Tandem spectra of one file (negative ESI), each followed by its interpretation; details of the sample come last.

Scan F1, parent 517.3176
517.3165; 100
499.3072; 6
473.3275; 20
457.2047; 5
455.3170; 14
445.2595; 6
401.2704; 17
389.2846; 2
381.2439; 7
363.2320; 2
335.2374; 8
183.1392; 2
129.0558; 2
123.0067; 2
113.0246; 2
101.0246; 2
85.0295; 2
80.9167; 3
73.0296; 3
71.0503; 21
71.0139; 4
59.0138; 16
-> Composition C30H45O7-; not identified further. Confidence 1.00. Energy setting: 27.5.
Annotated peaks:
59.0138 C2H3O2-
71.0139 C3H3O2-
71.0503 C4H7O-
73.0296 C3H5O2-
85.0295 C4H5O2-
101.0246 C4H5O3-
113.0246 C5H5O3-
129.0558 C6H9O3-
183.1392 C11H19O2-
335.2374 C24H31O-
381.2439 C25H33O3-
389.2846 C28H37O-
401.2704 C25H37O4-
445.2595 C26H37O6- (C4H8O lost)
455.3170 C29H43O4- (CH2O3 lost)
473.3275 C29H45O5- (CO2 lost)
499.3072 C30H43O6- (H2O lost)
517.3165 C30H45O7- precursor

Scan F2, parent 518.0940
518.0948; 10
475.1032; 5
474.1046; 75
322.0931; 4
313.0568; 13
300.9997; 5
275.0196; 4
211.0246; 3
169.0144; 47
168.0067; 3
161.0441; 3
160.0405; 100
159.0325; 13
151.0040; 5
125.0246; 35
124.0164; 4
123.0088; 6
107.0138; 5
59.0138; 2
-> Formula only (level 4): C23H21NO13, [M-H]-. Energy setting: 27.5.
Annotated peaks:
125.0246 C6H5O3-
159.0325 C9H5NO2-•
160.0405 C9H6NO2-
169.0144 C7H5O5-
275.0196 C13H7O7-
313.0568 C13H13O9-
322.0931 C15H16NO7-
474.1046 C22H20NO11- (CO2 lost)
518.0948 C23H20NO13- precursor

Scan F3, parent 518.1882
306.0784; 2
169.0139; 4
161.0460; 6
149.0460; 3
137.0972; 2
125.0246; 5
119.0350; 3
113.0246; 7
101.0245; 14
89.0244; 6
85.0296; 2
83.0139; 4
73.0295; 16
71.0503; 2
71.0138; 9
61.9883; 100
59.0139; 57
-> Best ion formula, uncertain: C22H32NO13-. Confidence 0.83. Energy setting: 27.5.
Annotated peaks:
59.0139 C2H3O2-
71.0138 C3H3O2-
73.0295 C3H5O2-
83.0139 C4H3O2-
89.0244 C3H5O3-
101.0245 C4H5O3-
113.0246 C5H5O3-
125.0246 C6H5O3-
161.0460 C6H9O5-

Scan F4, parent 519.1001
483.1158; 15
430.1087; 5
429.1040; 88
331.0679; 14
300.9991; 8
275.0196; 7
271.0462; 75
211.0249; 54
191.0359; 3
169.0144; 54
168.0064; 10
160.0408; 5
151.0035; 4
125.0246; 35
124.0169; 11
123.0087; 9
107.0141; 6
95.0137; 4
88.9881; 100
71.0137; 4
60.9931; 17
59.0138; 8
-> C20H23O16- fits the precursor and fragments; [M-H]- of C20H24O16. Structure not assigned. Energy setting: 27.5.
Annotated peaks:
59.0138 C2H3O2-
60.9931 CHO3-
71.0137 C3H3O2-
88.9881 C2HO4-
124.0169 C6H4O3-•
125.0246 C6H5O3-
169.0144 C7H5O5-
211.0249 C9H7O6-
271.0462 C11H11O8-
275.0196 C13H7O7-
331.0679 C13H15O10-
429.1040 C18H21O12- (C2H2O4 lost)

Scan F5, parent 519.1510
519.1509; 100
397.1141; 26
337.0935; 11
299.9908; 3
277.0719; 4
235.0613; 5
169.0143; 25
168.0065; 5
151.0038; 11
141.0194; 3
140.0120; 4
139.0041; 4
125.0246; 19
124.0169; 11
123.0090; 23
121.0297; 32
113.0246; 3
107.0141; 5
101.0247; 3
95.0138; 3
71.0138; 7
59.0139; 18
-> Likely formula C25H28O12 ([M-H]-, ion C25H27O12-). Confidence 0.99. Energy setting: 27.5.
Annotated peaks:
59.0139 C2H3O2-
71.0138 C3H3O2-
95.0138 C5H3O2-
101.0247 C4H5O3-
113.0246 C5H5O3-
121.0297 C7H5O2-
124.0169 C6H4O3-•
125.0246 C6H5O3-
140.0120 C6H4O4-•
141.0194 C6H5O4-
168.0065 C7H4O5-•
169.0143 C7H5O5-
235.0613 C12H11O5-
277.0719 C14H13O6-
337.0935 C16H17O8-
397.1141 C18H21O10-
519.1509 C25H27O12- precursor

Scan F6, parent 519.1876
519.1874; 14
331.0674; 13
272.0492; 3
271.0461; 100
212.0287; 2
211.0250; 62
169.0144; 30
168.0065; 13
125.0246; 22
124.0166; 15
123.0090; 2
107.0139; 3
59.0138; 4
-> Likely formula C26H32O11 ([M-H]-, ion C26H31O11-). Confidence 0.94. Energy setting: 27.5.
Annotated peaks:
124.0166 C6H4O3-•
125.0246 C6H5O3-
168.0065 C7H4O5-•
169.0144 C7H5O5-
211.0250 C9H7O6-
271.0461 C11H11O8-
331.0674 C13H15O10-
519.1874 C26H31O11- precursor

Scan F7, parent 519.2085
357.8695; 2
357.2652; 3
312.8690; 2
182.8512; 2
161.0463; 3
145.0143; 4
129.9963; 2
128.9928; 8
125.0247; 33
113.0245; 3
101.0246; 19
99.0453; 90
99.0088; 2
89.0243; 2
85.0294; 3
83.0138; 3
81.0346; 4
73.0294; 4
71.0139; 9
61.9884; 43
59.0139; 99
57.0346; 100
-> Composition C23H35O13-; not identified further. Confidence 1.00. Energy setting: 27.5.
Annotated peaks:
57.0346 C3H5O-
59.0139 C2H3O2-
71.0139 C3H3O2-
81.0346 C5H5O-
99.0453 C5H7O2-
101.0246 C4H5O3-
125.0247 C6H5O3-

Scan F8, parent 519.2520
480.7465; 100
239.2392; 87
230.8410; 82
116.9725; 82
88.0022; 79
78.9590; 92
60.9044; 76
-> Not annotated. Energy setting: 27.5.

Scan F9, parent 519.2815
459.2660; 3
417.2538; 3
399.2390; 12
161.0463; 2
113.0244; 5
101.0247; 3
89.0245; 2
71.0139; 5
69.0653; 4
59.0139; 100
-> Best ion formula, uncertain: C25H43O11-. Confidence 0.84. Energy setting: 27.5.
Annotated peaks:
59.0139 C2H3O2-
71.0139 C3H3O2-
113.0244 C5H5O3-
399.2390 C21H35O7-

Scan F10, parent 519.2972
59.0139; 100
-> Composition C29H43O8-; not identified further. Confidence 0.93. Energy setting: 27.5.
Annotated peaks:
59.0139 C2H3O2-

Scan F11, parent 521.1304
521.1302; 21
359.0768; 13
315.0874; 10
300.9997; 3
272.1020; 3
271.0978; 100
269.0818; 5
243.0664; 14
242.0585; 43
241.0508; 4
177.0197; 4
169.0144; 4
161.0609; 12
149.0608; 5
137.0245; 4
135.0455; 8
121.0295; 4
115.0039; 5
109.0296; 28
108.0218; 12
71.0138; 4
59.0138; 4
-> Likely formula C24H26O13 ([M-H]-, ion C24H25O13-). Confidence 0.98. Energy setting: 27.5.
Annotated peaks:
108.0218 C6H4O2-•
109.0296 C6H5O2-
115.0039 C4H3O4-
121.0295 C7H5O2-
135.0455 C8H7O2-
149.0608 C9H9O2-
161.0609 C10H9O2-
169.0144 C7H5O5-
241.0508 C14H9O4-
242.0585 C14H10O4-•
243.0664 C14H11O4-
269.0818 C16H13O4-
271.0978 C16H15O4-
315.0874 C17H15O6-
359.0768 C18H15O8-
521.1302 C24H25O13- precursor

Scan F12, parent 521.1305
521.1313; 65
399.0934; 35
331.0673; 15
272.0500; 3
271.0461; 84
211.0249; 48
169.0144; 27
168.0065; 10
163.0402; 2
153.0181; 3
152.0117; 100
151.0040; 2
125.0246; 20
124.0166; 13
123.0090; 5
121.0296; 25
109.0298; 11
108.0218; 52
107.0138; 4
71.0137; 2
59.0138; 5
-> Likely formula C24H26O13 ([M-H]-, ion C24H25O13-). Confidence 1.00. Energy setting: 27.5.
Annotated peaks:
59.0138 C2H3O2-
108.0218 C6H4O2-•
109.0298 C6H5O2-
121.0296 C7H5O2-
124.0166 C6H4O3-•
125.0246 C6H5O3-
152.0117 C7H4O4-•
168.0065 C7H4O5-•
169.0144 C7H5O5-
211.0249 C9H7O6-
271.0461 C11H11O8-
331.0673 C13H15O10-
399.0934 C17H19O11-
521.1313 C24H25O13- precursor

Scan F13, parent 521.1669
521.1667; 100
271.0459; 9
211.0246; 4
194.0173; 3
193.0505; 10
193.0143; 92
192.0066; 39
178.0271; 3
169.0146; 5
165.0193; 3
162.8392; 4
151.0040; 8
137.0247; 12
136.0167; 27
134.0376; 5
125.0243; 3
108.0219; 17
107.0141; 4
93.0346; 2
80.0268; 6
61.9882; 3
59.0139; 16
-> Likely formula C25H30O12 ([M-H]-, ion C25H29O12-). Confidence 0.74. Energy setting: 27.5.
Annotated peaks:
59.0139 C2H3O2-
108.0219 C6H4O2-•
136.0167 C7H4O3-•
137.0247 C7H5O3-
169.0146 C7H5O5-
193.0143 C9H5O5-
193.0505 C10H9O4-
211.0246 C9H7O6-
271.0459 C11H11O8-
521.1667 C25H29O12- precursor

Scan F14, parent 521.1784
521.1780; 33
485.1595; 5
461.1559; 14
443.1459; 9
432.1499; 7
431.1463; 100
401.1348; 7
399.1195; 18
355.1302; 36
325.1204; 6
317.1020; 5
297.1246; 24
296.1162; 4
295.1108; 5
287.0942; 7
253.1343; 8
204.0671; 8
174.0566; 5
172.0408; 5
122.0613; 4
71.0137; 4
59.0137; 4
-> Unassigned. Energy setting: 27.5.

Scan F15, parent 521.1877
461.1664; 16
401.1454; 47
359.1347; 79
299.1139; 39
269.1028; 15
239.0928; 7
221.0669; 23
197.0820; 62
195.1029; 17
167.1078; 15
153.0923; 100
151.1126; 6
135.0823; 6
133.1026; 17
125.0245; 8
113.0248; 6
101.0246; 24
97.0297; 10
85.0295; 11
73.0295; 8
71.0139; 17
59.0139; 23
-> Composition C22H33O14-; not identified further. Confidence 1.00. Energy setting: 27.5.
Annotated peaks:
59.0139 C2H3O2-
71.0139 C3H3O2-
73.0295 C3H5O2-
85.0295 C4H5O2-
97.0297 C5H5O2-
101.0246 C4H5O3-
113.0248 C5H5O3-
125.0245 C6H5O3-
133.1026 C10H13-
135.0823 C9H11O-
151.1126 C10H15O-
153.0923 C9H13O2-
167.1078 C10H15O2-
195.1029 C11H15O3-
197.0820 C10H13O4-
221.0669 C8H13O7-
239.0928 C12H15O5-
269.1028 C13H17O6-
299.1139 C14H19O7-
359.1347 C16H23O9-
401.1454 C18H25O10-
461.1664 C20H29O12- (C2H4O2 lost)

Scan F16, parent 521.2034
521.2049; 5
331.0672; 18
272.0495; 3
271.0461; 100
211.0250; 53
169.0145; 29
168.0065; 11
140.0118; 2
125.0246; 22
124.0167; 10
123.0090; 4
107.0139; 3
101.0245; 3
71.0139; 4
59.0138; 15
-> Likely formula C26H34O11 ([M-H]-, ion C26H33O11-). Class: Fatty Acyls. Confidence 0.98. Energy setting: 27.5.
Annotated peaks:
59.0138 C2H3O2-
71.0139 C3H3O2-
125.0246 C6H5O3-
168.0065 C7H4O5-•
169.0145 C7H5O5-
211.0250 C9H7O6-
271.0461 C11H11O8-
331.0672 C13H15O10-
521.2049 C26H33O11- precursor
Chance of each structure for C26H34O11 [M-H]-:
CC1=CC(=O)CC(C)(C)C1C=CC(C)OC1OC(COC(=O)c2cc(O)c(O)c(O)c2)C(O)C(O)C1O: 23%
none of these: 77%

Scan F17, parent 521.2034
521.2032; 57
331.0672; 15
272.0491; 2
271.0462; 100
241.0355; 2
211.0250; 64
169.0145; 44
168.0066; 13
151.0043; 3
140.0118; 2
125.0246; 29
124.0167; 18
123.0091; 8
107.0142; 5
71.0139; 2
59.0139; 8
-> Likely formula C26H34O11 ([M-H]-, ion C26H33O11-). Class: Fatty Acyls. Confidence 0.98. Energy setting: 27.5.
Annotated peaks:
59.0139 C2H3O2-
124.0167 C6H4O3-•
125.0246 C6H5O3-
168.0066 C7H4O5-•
169.0145 C7H5O5-
211.0250 C9H7O6-
271.0462 C11H11O8-
331.0672 C13H15O10-
521.2032 C26H33O11- precursor
Chance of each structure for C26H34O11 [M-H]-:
CC1=CC(=O)CC(C)(C)C1C=CC(C)OC1OC(COC(=O)c2cc(O)c(O)c(O)c2)C(O)C(O)C1O: 23%
none of these: 77%

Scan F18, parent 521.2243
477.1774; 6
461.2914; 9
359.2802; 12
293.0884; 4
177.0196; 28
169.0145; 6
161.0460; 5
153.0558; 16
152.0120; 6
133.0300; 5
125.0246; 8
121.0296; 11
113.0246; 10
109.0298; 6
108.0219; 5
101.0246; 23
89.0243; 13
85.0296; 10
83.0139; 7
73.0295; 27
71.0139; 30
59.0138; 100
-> Composition C23H37O13-; not identified further. Confidence 0.95. Energy setting: 27.5.
Annotated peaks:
59.0138 C2H3O2-
71.0139 C3H3O2-
73.0295 C3H5O2-
83.0139 C4H3O2-
85.0296 C4H5O2-
89.0243 C3H5O3-
101.0246 C4H5O3-
109.0298 C6H5O2-
113.0246 C5H5O3-
121.0296 C7H5O2-
125.0246 C6H5O3-
133.0300 C8H5O2-
153.0558 C8H9O3-
161.0460 C6H9O5-
169.0145 C7H5O5-
177.0196 C9H5O4-
293.0884 C11H17O9-

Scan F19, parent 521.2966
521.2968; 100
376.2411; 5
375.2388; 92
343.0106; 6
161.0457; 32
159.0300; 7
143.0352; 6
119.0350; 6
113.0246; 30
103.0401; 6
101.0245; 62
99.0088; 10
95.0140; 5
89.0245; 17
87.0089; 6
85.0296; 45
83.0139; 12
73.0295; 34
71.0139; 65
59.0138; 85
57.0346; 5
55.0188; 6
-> Likely formula C25H46O11 ([M-H]-, ion C25H45O11-). Confidence 0.99. Energy setting: 27.5.
Annotated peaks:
55.0188 C3H3O-
57.0346 C3H5O-
59.0138 C2H3O2-
71.0139 C3H3O2-
73.0295 C3H5O2-
83.0139 C4H3O2-
85.0296 C4H5O2-
87.0089 C3H3O3-
89.0245 C3H5O3-
95.0140 C5H3O2-
99.0088 C4H3O3-
101.0245 C4H5O3-
103.0401 C4H7O3-
113.0246 C5H5O3-
119.0350 C4H7O4-
143.0352 C6H7O4-
159.0300 C6H7O5-
161.0457 C6H9O5-
375.2388 C19H35O7-
521.2968 C25H45O11- precursor

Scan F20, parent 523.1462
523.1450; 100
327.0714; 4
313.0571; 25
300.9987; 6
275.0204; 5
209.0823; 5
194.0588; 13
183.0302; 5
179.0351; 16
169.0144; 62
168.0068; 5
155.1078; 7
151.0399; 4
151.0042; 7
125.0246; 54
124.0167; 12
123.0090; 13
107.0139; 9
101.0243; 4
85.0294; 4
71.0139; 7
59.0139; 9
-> Likely formula C24H28O13 ([M-H]-, ion C24H27O13-). Confidence 0.97. Energy setting: 27.5.
Annotated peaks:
59.0139 C2H3O2-
71.0139 C3H3O2-
85.0294 C4H5O2-
101.0243 C4H5O3-
124.0167 C6H4O3-•
125.0246 C6H5O3-
151.0399 C8H7O3-
155.1078 C9H15O2-
169.0144 C7H5O5-
179.0351 C9H7O4-
183.0302 C8H7O5-
194.0588 C10H10O4-•
209.0823 C11H13O4-
275.0204 C13H7O7-
313.0571 C13H13O9-
327.0714 C14H15O9-
523.1450 C24H27O13- precursor
Chance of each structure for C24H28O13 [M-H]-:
COc1cc(C=CCO)cc(OC)c1OC1OC(COC(=O)c2cc(O)c(O)c(O)c2)C(O)C(O)C1O (in silico): 13%
none of these: 87%

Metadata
Organism listed for the study: Stachyurus yunnanensis
Instrument: Q Exactive
Study: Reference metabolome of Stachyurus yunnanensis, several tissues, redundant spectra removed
